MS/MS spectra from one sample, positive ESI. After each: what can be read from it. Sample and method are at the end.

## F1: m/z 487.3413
109.1012 / 85 <C8H13+>
119.0868 / 86 <C9H11+>
147.1170 / 90 <C11H15+>
175.1471 / 97 <C13H19+>
185.1313 / 145
221.1522 / 123
299.2631 / 183
405.3192 / 120 <C29H41O+ (loss of CH6O4)>
451.3210 / 1000 <C30H43O3+ (loss of 2 H2O)>
452.3207 / 292
453.3048 / 85
469.3306 / 374 <C30H45O4+ (loss of H2O)>
470.3369 / 92
485.3143 / 107
Annotation: Ion formula C30H47O5+; adduct and structure open. Observed at 6.7 min.

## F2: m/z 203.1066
95.9628 / 82
142.0180 / 58
145.0559 / 71
146.0715 / 151
147.0710 / 69
150.0264 / 47
156.9813 / 66
161.0957 / 1000 <C11H13O+ (loss of C2H2O)>
171.0775 / 60
203.1098 / 217
Annotation: Likely formula C13H14O2 ([M+H]+, ion C13H15O2+). Observed at 7.5 min.
Possible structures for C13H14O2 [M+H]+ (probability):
- octadecanoyl-[ACP], C=C(C)C1Cc2cc(C(C)=O)ccc2O1, p=0.30
- 1-(5-ethyl-3-methyl-1-benzofuran-2-yl)ethanone, CCc1ccc2oc(C(C)=O)c(C)c2c1, p=0.05
- CC(=O)c1ccc2c(c1)C=CC(C)(C)O2, p=0.05
- other, p=0.60

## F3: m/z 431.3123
106.0498 / 276 <C3H8NO3+>
145.0612 / 232 <C5H9N2O3+>
163.0713 / 171 <C5H11N2O4+>
273.2212 / 75 <C19H29O+>
280.2626 / 132 <C18H34NO+>
298.2732 / 89 <C18H36NO2+>
326.2691 / 1000 <C19H36NO3+>
327.2723 / 171
395.2866 / 49
397.3067 / 74
413.3021 / 718 <C22H41N2O5+ (loss of H2O)>
414.3050 / 121
415.3168 / 61
431.3112 / 328 <C22H43N2O6+ precursor>
Annotation: Likely formula C22H42N2O6 ([M+H]+, ion C22H43N2O6+). Class: Carboxylic acids and derivatives. Observed at 7.3 min.
Possible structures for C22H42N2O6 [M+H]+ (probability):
- N-3-hydroxy-13-methyl-hexadecanoyl glycyl-serine, CC(C)CCCCCCCCCCCC(O)CC(=O)NCC(=O)NC(CO)C(=O)O, p=0.46
- CCCCCCCCCCCCCCC(O)CC(=O)NCC(=O)NC(CO)C(=O)O (in silico), p=0.04
- other, p=0.50

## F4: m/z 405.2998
133.1014 / 112 <C10H13+>
159.1168 / 342 <C12H15+>
161.1339 / 155 <C12H17+>
173.1333 / 151 <C13H17+>
199.1501 / 114
213.1659 / 96
331.3099 / 105
337.2508 / 183 <C24H33O+ (loss of CH8O3)>
355.2593 / 151
369.2773 / 795 <C25H37O2+ (loss of 2 H2O)>
370.2799 / 227
387.2881 / 1000 <C25H39O3+ (loss of H2O)>
388.2906 / 150
405.3008 / 672 <C25H41O4+ precursor>
Annotation: Likely formula C25H40O4 ([M+H]+, ion C25H41O4+). Class: Steroids and steroid derivatives. Observed at 6.1 min.

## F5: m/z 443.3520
95.0843 / 239
121.1021 / 242 <C9H13+>
133.1015 / 246 <C10H13+>
161.1326 / 307 <C12H17+>
173.1323 / 255 <C13H17+>
175.1490 / 254 <C13H19+>
201.1595 / 265
203.1767 / 303
221.1861 / 239
423.3641 / 555
425.3414 / 1000 <C29H45O2+ (loss of H2O)>
426.3449 / 234
441.3694 / 792
443.3510 / 887 <C29H47O3+ precursor>
Annotation: Ion formula C29H47O3+; adduct and structure open. Observed at 7.3 min.

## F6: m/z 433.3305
95.0880 / 42
161.1328 / 267 <C12H17+>
173.1332 / 54 <C13H17+>
255.2101 / 338 <C19H27+>
256.2148 / 112
271.2067 / 45 <C19H27O+>
273.2211 / 694 <C19H29O+>
274.2254 / 120
357.2779 / 80 <C24H37O2+ (loss of C3H8O2)>
389.8210 / 51
415.3204 / 266 <C27H43O3+ (loss of H2O)>
416.3261 / 70
431.3200 / 163
433.3315 / 1000 <C27H45O4+ precursor>
Annotation: Likely formula C27H44O4 ([M+H]+, ion C27H45O4+). Observed at 7.7 min.

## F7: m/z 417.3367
95.0859 / 41 <C7H11+>
121.1007 / 42 <C9H13+>
123.1197 / 53
135.1173 / 87 <C10H15+>
147.1176 / 67 <C11H15+>
161.1323 / 74 <C12H17+>
175.1496 / 95 <C13H19+>
189.1648 / 47 <C14H21+>
201.1653 / 44 <C15H21+>
215.1807 / 101 <C16H23+>
257.2283 / 42 <C19H29+>
399.3264 / 1000 <C27H43O2+ (loss of H2O)>
400.3313 / 214
401.3375 / 51
Annotation: Ion formula C27H45O3+; adduct and structure open. Class: Steroids and steroid derivatives. Observed at 7.8 min.
Possible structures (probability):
- 3beta,7beta-Dihydroxy-5beta-cholestan-26-oic acid, CC(CCCC(C)C1CCC2C3C(O)CC4CC(O)CCC4(C)C3CCC12C)C(=O)O as [M+H-H2O]+, p=0.15
- 3beta,12alpha-Dihydroxy-5beta-cholestan-26-oic acid, CC(CCCC(C)C1CCC2C3CCC4CC(O)CCC4(C)C3CC(O)C12C)C(=O)O as [M+H-H2O]+, p=0.05
- 3-hydroxy-5-cholestenoic acid, CC(CCCC(C)C1CCC2C3CC=C4CC(O)CCC4(C)C3CCC12C)C(=O)O as [M+H]+, p=0.04
- other, p=0.76

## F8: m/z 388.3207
88.1130 / 413 <C5H14N+>
91.0543 / 94 <C7H7+>
105.0687 / 74
117.0697 / 114 <C9H9+>
119.0847 / 110 <C9H11+>
121.0992 / 94
131.0861 / 189 <C10H11+>
145.1040 / 121
161.1309 / 119
250.2141 / 80
283.2075 / 179
290.2473 / 79 <C19H32NO+ (loss of C6H10O)>
370.3097 / 105 <C25H40NO+ (loss of H2O)>
388.3221 / 1000 <C25H42NO2+ precursor>
Annotation: Ion formula C25H42NO2+; adduct and structure open. Observed at 7.8 min.
Possible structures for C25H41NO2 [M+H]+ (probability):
- CC1CC2C3CCC(=O)C3(C)CCC2C2(C)CCC(C=CCCCN)CC12O, p=0.14
- CC1CC2(O)CC(C=CCCCN)CCC2(C)C2CCC3(C)C(=O)CCC3C12, p=0.13
- CC12CCC3C(CC(CO)C4CC(C=CCCCN)CCC43C)C1CCC2=O, p=0.03
- other, p=0.70

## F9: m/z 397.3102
81.0702 / 77 <C6H9+>
95.0861 / 127 <C7H11+>
119.0863 / 81 <C9H11+>
123.1177 / 73 <C9H15+>
135.1167 / 89 <C10H15+>
145.1010 / 186 <C11H13+>
147.1166 / 87 <C11H15+>
149.1320 / 114 <C11H17+>
159.1183 / 136 <C12H15+>
161.1331 / 88 <C12H17+>
289.2170 / 113 <C19H29O2+>
379.2943 / 102
395.2958 / 73
397.3135 / 1000 <C27H41O2+ precursor>
Annotation: Ion formula C27H41O2+; adduct and structure open. Class: Steroids and steroid derivatives. Observed at 6.8 min.

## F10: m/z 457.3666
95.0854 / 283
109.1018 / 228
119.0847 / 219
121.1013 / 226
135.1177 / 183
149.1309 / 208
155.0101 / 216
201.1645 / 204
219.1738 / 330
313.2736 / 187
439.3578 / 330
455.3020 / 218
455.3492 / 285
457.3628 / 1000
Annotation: Unknown. Observed at 7.1 min.

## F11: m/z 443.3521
121.1007 / 208 <C9H13+>
133.1017 / 223 <C10H13+>
147.1171 / 198 <C11H15+>
149.1342 / 195
177.1638 / 410 <C13H21+>
187.1481 / 190 <C14H19+>
189.1630 / 190 <C14H21+>
203.1788 / 246 <C15H23+>
300.2625 / 181
395.3318 / 203 <C28H43O+ (loss of CH4O2)>
407.3309 / 283 <C29H43O+ (loss of 2 H2O)>
425.3415 / 822 <C29H45O2+ (loss of H2O)>
426.3469 / 183
443.3534 / 1000 <C29H47O3+ precursor>
Annotation: Ion formula C29H47O3+; adduct and structure open. Observed at 6.4 min.

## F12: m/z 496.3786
95.0857 / 47 <C7H11+>
121.1014 / 43 <C9H13+>
131.0697 / 109 <C6H11O3+>
135.1186 / 86
149.1330 / 43 <C11H17+>
173.1328 / 52 <C13H17+>
189.1634 / 48 <C14H21+>
207.1734 / 38
219.1736 / 50 <C15H23O+>
261.1829 / 130
397.3110 / 55 <C27H41O2+ (loss of C5H9NO)>
437.3393 / 116 <C30H45O2+ (loss of C2H5NO)>
455.3520 / 1000 <C30H47O3+ (loss of C2H3N)>
456.3569 / 261
Annotation: Ion formula C32H50NO3+; adduct and structure open. Another ion of the same compound would help confirm this. Observed at 7.7 min.

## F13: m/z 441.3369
95.0868 / 239 <C7H11+>
121.1026 / 236 <C9H13+>
135.1156 / 179
149.1324 / 181 <C11H17+>
163.1491 / 241 <C12H19+>
187.1480 / 262 <C14H19+>
189.1624 / 171
191.1767 / 240
203.1796 / 217 <C15H23+>
299.2575 / 245 <C18H35O3+>
395.3309 / 199 <C28H43O+ (loss of CH2O2)>
423.3244 / 445 <C29H43O2+ (loss of H2O)>
439.3577 / 367
441.3381 / 1000 <C29H45O3+ precursor>
Annotation: Ion formula C29H45O3+; adduct and structure open. Observed at 6.7 min.

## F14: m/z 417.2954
106.0501 / 354 <C3H8NO3+>
145.0602 / 178 <C5H9N2O3+>
163.0711 / 82 <C5H11N2O4+>
237.2202 / 161 <C16H29O+>
238.2240 / 51
266.2443 / 113
312.2536 / 1000 <C18H34NO3+>
313.2588 / 103
381.2761 / 57 <C21H37N2O4+ (loss of 2 H2O)>
397.3126 / 53
399.2854 / 553 <C21H39N2O5+ (loss of H2O)>
400.2892 / 78
415.3163 / 80
417.2916 / 220
Annotation: Likely formula C21H40N2O6 ([M+H]+, ion C21H41N2O6+). Class: Carboxylic acids and derivatives. Observed at 7.0 min.
Possible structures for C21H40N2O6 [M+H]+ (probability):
- CCCCCCCCCCCCCC(O)CC(=O)NCC(=O)NC(CO)C(=O)O (in silico), p=0.20
- CC(C)CCCCCCCCCCC(O)CC(=O)NCC(=O)NC(CO)C(=O)O (in silico), p=0.04
- other, p=0.76

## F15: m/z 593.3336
180.1013 / 308 <C10H14NO2+>
181.1037 / 38
273.1602 / 40 <C16H21N2O2+>
301.1548 / 1000 <C17H21N2O3+>
302.1569 / 168
303.1656 / 42 <C12H23N4O5+>
305.1875 / 85 <C17H25N2O3+>
591.3250 / 39
593.3329 / 157 <C33H45N4O6+ precursor>
Annotation: Likely formula C33H44N4O6 ([M+H]+, ion C33H45N4O6+). Class: Tetrapyrroles and derivatives. Observed at 7.5 min.
Possible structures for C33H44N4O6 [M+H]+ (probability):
- Urobilinogen, CCC1=C(C)C(Cc2[nH]c(Cc3[nH]c(CC4NC(=O)C(C)=C4CC)c(C)c3CCC(=O)O)c(CCC(=O)O)c2C)NC1=O, p=0.45
- other, p=0.55

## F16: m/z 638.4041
133.1000 / 39
134.0598 / 728 <C8H8NO+>
135.0603 / 64
152.0708 / 842 <C8H10NO2+>
153.0726 / 56
173.1313 / 73
175.1499 / 32
205.1590 / 32
231.1362 / 45
441.3423 / 32
469.3328 / 40 <C30H45O4+>
635.4087 / 43
636.4116 / 46
638.4069 / 1000 <C38H56NO7+ precursor>
Annotation: Likely formula C38H55NO7 ([M+H]+, ion C38H56NO7+). Class: Prenol lipids. Observed at 7.3 min.
Possible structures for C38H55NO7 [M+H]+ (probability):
- CNc1ccccc1C(=O)OC1CC2(C)C(O)CC3(C)C(C(=O)CC4C5(C)CCC(O)C(C)(CO)C5CCC43C)C2CC1(C)C=O, p=0.44
- CNc1ccccc1C(=O)OC1CC2(C)C(O)CC3(C)C4(C)CCC5C(C)(CO)C(O)CCC5(C)C4CC4OC43C2CC1(C)C=O, p=0.18
- other, p=0.38

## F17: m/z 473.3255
133.1005 / 237 <C10H13+>
149.1320 / 291 <C11H17+>
159.1186 / 188
161.1348 / 193
173.1323 / 190 <C13H17+>
175.1469 / 355
177.1645 / 1000 <C13H21+>
189.1649 / 266 <C14H21+>
409.3106 / 290 <C28H41O2+ (loss of CH2O2 + H2O)>
410.3123 / 214
427.3210 / 513 <C28H43O3+ (loss of CH2O2)>
455.3183 / 984 <C29H43O4+ (loss of H2O)>
456.3231 / 327
473.3292 / 624 <C29H45O5+ precursor>
Annotation: Ion formula C29H45O5+; adduct and structure open. Observed at 6.4 min.

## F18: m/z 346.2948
81.0713 / 254 <C6H9+>
95.0861 / 324 <C7H11+>
109.1004 / 365 <C8H13+>
121.1018 / 235 <C9H13+>
161.1331 / 290 <C12H17+>
261.2221 / 403 <C18H29O+ (loss of CH11NO3)>
279.2325 / 1000 <C18H31O2+ (loss of CH9NO2)>
280.2368 / 262
284.2943 / 277 <C18H38NO+ (loss of CH2O3)>
297.2417 / 399 <C18H33O3+ (loss of CH7NO)>
300.2884 / 445 <C18H38NO2+ (loss of CH2O2)>
311.2610 / 567 <C19H35O3+ (loss of H2O + NH3)>
329.2688 / 363 <C19H37O4+ (loss of NH3)>
344.3189 / 906
Annotation: Ion formula C19H40NO4+; adduct and structure open. Observed at 7.1 min.

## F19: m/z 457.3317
119.0879 / 134
149.0959 / 231 <C10H13O+>
161.1327 / 111 <C12H17+>
175.1504 / 111
177.1638 / 338 <C13H21+>
187.1482 / 159 <C14H19+>
189.1640 / 156 <C14H21+>
193.1579 / 114 <C13H21O+>
393.3165 / 172 <C28H41O+ (loss of CH2O2 + H2O)>
411.3258 / 424 <C28H43O2+ (loss of CH2O2)>
421.3089 / 122 <C29H41O2+ (loss of 2 H2O)>
439.3235 / 405 <C29H43O3+ (loss of H2O)>
455.3476 / 111
457.3317 / 1000 <C29H45O4+ precursor>
Annotation: Ion formula C29H45O4+; adduct and structure open. Observed at 6.9 min.

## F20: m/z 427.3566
121.1012 / 212 <C9H13+>
175.1492 / 257 <C13H19+>
177.1628 / 238 <C13H21+>
189.1636 / 348 <C14H21+>
193.1581 / 347 <C13H21O+>
201.1652 / 353 <C15H21+>
205.1580 / 719 <C14H21O+>
207.1748 / 332 <C14H23O+>
219.1725 / 303
233.1892 / 296 <C16H25O+>
326.2699 / 370
409.3453 / 567 <C29H45O+ (loss of H2O)>
413.3035 / 203
427.3566 / 1000 <C29H47O2+ precursor>
Annotation: Ion formula C29H47O2+; adduct and structure open. Observed at 7.3 min.
Possible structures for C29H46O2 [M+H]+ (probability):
- CC1(C)CCC2(O)CCC3(C)C(=CCC4C5(C)CCC(=O)C(C)(C)C5CCC43C)C2C1, p=0.07
- CC1C(=O)CCC2(C)C1CCC1(C)C2CCC2C3C4OCC3(CCC4(C)C)CCC21C, p=0.06
- CC1(C)CCC23CCC4(C)C(CCC5C6(C)CCC(=O)C(C)(C)C6CCC54C)C2C1O3, p=0.04
- other, p=0.83

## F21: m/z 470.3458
85.0284 / 106 <C4H5O2+>
133.0999 / 31
149.1336 / 34 <C11H17+>
161.1328 / 23 <C12H17+>
175.1476 / 29 <C13H19+>
187.1470 / 38
203.1424 / 26 <C14H19O+>
277.2168 / 116 <C18H29O2+>
278.2203 / 35
361.2368 / 23
441.3396 / 24
451.3187 / 48
452.3201 / 36
470.3480 / 1000 <C26H48NO6+ precursor>
Annotation: [M+H]+ of CAR 19:2;O2, C26H47NO6 (rule-based lipid annotation). Observed at 6.6 min.

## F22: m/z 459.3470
109.1015 / 177 <C8H13+>
119.0861 / 161 <C9H11+>
121.1013 / 188 <C9H13+>
177.1640 / 320 <C13H21+>
187.1504 / 275
189.1651 / 267 <C14H21+>
203.1788 / 302 <C15H23+>
233.1538 / 398 <C15H21O2+>
395.3294 / 345 <C28H43O+ (loss of CH2O2 + H2O)>
423.3263 / 308 <C29H43O2+ (loss of 2 H2O)>
441.3368 / 1000 <C29H45O3+ (loss of H2O)>
442.3380 / 209
457.3662 / 232
459.3479 / 255 <C29H47O4+ precursor>
Annotation: Likely formula C29H46O4 ([M+H]+, ion C29H47O4+). Class: Prenol lipids. Observed at 6.8 min.

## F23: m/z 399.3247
119.0848 / 58 <C9H11+>
133.1013 / 45 <C10H13+>
135.1157 / 56
147.1160 / 85 <C11H15+>
149.1304 / 67
161.1332 / 102 <C12H17+>
175.1475 / 87 <C13H19+>
189.1645 / 47 <C14H21+>
201.1633 / 46 <C15H21+>
203.1798 / 61 <C15H23+>
215.1791 / 100 <C16H23+>
243.2116 / 57 <C18H27+>
263.2007 / 44 <C17H27O2+>
399.3242 / 1000 <C27H43O2+ precursor>
Annotation: Ion formula C27H43O2+; adduct and structure open. Class: Steroids and steroid derivatives. Observed at 7.8 min.

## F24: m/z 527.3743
133.1009 / 97 <C10H13+>
177.1635 / 90 <C13H21+>
201.1634 / 79 <C15H21+>
203.1798 / 177 <C15H23+>
207.1712 / 89
215.1774 / 62
217.1940 / 65 <C16H25+>
229.1930 / 77
255.2108 / 69 <C19H27+>
341.2986 / 131
423.3625 / 1000 <C30H47O+>
424.3650 / 297
525.3694 / 73
527.3679 / 100 <C33H51O5+ precursor>
Annotation: Ion formula C33H51O5+; adduct and structure open. Observed at 7.8 min.

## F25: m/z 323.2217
81.0697 / 34
111.0448 / 38
123.0436 / 1000 <C7H7O2+>
163.0786 / 74
165.0913 / 37
277.2182 / 154 <C18H29O2+ (loss of CH2O2)>
289.1726 / 30
305.1654 / 51
305.2108 / 993 <C19H29O3+ (loss of H2O)>
306.2124 / 238
323.2215 / 544 <C19H31O4+ precursor>
Annotation: Likely formula C19H30O4 ([M+H]+, ion C19H31O4+). Observed at 6.4 min.
Possible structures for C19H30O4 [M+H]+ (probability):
- O=C(O)CCCCCCCCCCCCc1cc(O)cc(O)c1 (in silico), p=0.17
- other, p=0.83

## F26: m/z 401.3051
145.1038 / 118
149.1333 / 131 <C11H17+>
161.1301 / 227
173.1356 / 213
213.1652 / 165 <C16H21+>
227.1763 / 121
337.2527 / 411 <C24H33O+ (loss of C2H8O2)>
355.2656 / 154 <C24H35O2+ (loss of C2H6O)>
383.2940 / 921 <C26H39O2+ (loss of H2O)>
384.2992 / 230
399.2211 / 137
399.3050 / 129
399.3252 / 120
401.3047 / 1000 <C26H41O3+ precursor>
Annotation: Ion formula C26H41O3+; adduct and structure open. Class: Steroids and steroid derivatives. Observed at 6.2 min.

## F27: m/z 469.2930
83.0852 / 34
97.1003 / 41 <C7H13+>
98.9842 / 205 <H4O4P+>
155.0101 / 1000 <C3H8O5P+>
156.0132 / 36
173.0212 / 307 <C3H10O6P+>
229.0471 / 535 <C6H14O7P+>
230.0510 / 37
297.2782 / 49 <C19H37O2+>
395.2552 / 119 <C19H40O6P+ (loss of C3H6O2)>
469.2918 / 706 <C22H46O8P+ precursor>
Annotation: [M+H]+ of LPG O-16:1, C22H45O8P. Observed at 7.8 min.

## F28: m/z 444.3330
85.0286 / 159 <C4H5O2+>
107.0843 / 20
135.1163 / 19 <C10H15+>
144.1034 / 23 <C7H14NO2+>
205.1950 / 36 <C15H25+>
223.2077 / 50 <C15H27O+>
287.2206 / 109 <C16H31O4+>
288.2252 / 19
325.2391 / 50 <C19H33O4+>
353.2287 / 28
371.2413 / 19 <C20H35O6+ (loss of C4H11N)>
425.3028 / 19
442.3057 / 21
444.3327 / 1000 <C24H46NO6+ precursor>
Annotation: [M+H]+ of CAR 17:1;O2, C24H45NO6 (rule-based lipid annotation). Observed at 6.2 min.

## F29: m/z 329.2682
81.0711 / 485 <C6H9+>
95.0869 / 500 <C7H11+>
109.0989 / 277
121.1014 / 451 <C9H13+>
123.1177 / 549 <C9H15+>
173.1192 / 248
243.2095 / 458 <C18H27+ (loss of CH10O4)>
261.2190 / 618
279.2338 / 1000 <C18H31O2+ (loss of CH6O2)>
280.2319 / 243
293.2492 / 221 <C19H33O2+ (loss of 2 H2O)>
297.2437 / 211 <C18H33O3+ (loss of CH4O)>
311.2571 / 252 <C19H35O3+ (loss of H2O)>
329.2729 / 270 <C19H37O4+ precursor>
Annotation: Ion formula C19H37O4+; adduct and structure open. Observed at 7.1 min.

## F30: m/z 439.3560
95.0854 / 71 <C7H11+>
119.0862 / 109 <C9H11+>
121.0999 / 66
135.1158 / 87 <C10H15+>
149.1322 / 81 <C11H17+>
159.1172 / 70 <C12H15+>
161.1309 / 68
189.1637 / 159 <C14H21+>
191.1793 / 69 <C14H23+>
201.1621 / 91
203.1773 / 119
215.1774 / 70
421.3459 / 136 <C30H45O+ (loss of H2O)>
439.3557 / 1000 <C30H47O2+ precursor>
Annotation: Ion formula C30H47O2+; adduct and structure open. Observed at 7.0 min.

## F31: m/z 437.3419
93.0691 / 120 <C7H9+>
109.1015 / 147 <C8H13+>
119.0857 / 120 <C9H11+>
123.1164 / 140 <C9H15+>
149.1336 / 144 <C11H17+>
159.1174 / 95 <C12H15+>
173.1348 / 123
177.1654 / 113 <C13H21+>
189.1619 / 201
201.1641 / 140 <C15H21+>
203.1806 / 154 <C15H23+>
215.1799 / 223 <C16H23+>
392.3430 / 98 <C29H44+•>
437.3431 / 1000 <C30H45O2+ precursor>
Annotation: Ion formula C30H45O2+; adduct and structure open. Observed at 7.4 min.

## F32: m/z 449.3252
119.0859 / 83 <C9H11+>
147.1158 / 109
159.1190 / 72
173.1330 / 62 <C13H17+>
253.1946 / 238
271.2044 / 473 <C19H27O+>
272.2061 / 109
287.2043 / 66
289.2158 / 518 <C19H29O2+>
411.2890 / 58
431.3167 / 399 <C27H43O4+ (loss of H2O)>
432.3192 / 95
447.3049 / 111
449.3265 / 1000 <C27H45O5+ precursor>
Annotation: Likely formula C27H44O5 ([M+H]+, ion C27H45O5+). Class: Steroids and steroid derivatives. Observed at 6.1 min.

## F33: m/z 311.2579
81.0698 / 242 <C6H9+>
95.0862 / 180 <C7H11+>
107.0481 / 113 <C7H7O+>
111.0782 / 118
121.1009 / 121 <C9H13+>
147.1159 / 108 <C11H15+>
165.1331 / 131
261.2208 / 174 <C18H29O+ (loss of CH6O2)>
277.2159 / 1000 <C18H29O2+ (loss of CH6O)>
278.2194 / 126
279.2347 / 131
291.2802 / 147
295.2248 / 381
311.2548 / 271
Annotation: Ion formula C19H35O3+; adduct and structure open. Observed at 7.1 min.

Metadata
Species: Mus musculus
Acquired on: maXis
Preparation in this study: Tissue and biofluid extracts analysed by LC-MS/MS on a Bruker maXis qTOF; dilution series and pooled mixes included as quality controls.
Treatment: saline, Streptococcus
Material: cecum
Project: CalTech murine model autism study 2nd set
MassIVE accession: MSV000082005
